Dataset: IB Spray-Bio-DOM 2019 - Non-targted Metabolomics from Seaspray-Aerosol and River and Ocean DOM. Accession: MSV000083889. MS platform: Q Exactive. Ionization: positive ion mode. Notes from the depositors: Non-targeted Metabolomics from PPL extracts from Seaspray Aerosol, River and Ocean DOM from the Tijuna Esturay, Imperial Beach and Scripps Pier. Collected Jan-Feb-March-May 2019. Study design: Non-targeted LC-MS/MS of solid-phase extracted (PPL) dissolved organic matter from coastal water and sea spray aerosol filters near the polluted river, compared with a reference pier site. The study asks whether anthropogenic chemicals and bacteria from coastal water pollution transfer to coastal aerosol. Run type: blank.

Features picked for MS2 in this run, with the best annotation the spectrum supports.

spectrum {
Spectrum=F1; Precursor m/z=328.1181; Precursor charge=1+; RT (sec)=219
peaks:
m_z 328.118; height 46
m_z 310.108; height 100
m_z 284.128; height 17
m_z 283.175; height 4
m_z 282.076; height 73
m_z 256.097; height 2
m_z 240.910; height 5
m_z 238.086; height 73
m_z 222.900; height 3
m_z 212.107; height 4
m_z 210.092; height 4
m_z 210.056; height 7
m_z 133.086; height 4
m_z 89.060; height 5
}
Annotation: Likely formula C18H17NO5 ([M+H]+, ion C18H18NO5+). Estimated probability 0.97.
Peak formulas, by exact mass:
210.056 = C13H8NO2+
210.092 = C14H12NO+
238.086 = C15H12NO2+ loss of C3H6O3
282.076 = C16H12NO4+ loss of C2H6O
284.128 = C17H18NO3+ loss of CO2
310.108 = C18H16NO4+ loss of H2O
328.118 = precursor

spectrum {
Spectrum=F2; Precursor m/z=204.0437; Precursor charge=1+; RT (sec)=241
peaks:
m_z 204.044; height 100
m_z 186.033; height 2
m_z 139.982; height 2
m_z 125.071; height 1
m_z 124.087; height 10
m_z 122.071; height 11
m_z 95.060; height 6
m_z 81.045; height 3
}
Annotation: Best ion formula, uncertain: C6H10N3O3S+. Estimated probability 0.89.
Peak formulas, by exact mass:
81.045 = C4H5N2+
95.060 = C5H7N2+
122.071 = C6H8N3+ loss of H2O3S
124.087 = C6H10N3+ loss of SO3
125.071 = C6H9N2O+ loss of HNO2S
186.033 = C6H8N3O2S+ loss of H2O
204.044 = precursor

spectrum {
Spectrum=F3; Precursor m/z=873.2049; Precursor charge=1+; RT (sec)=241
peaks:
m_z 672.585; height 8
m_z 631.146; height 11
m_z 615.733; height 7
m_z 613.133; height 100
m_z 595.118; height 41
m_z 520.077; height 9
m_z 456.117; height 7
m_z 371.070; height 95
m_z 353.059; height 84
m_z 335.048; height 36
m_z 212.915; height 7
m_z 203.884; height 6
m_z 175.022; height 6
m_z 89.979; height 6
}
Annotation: Not annotated.
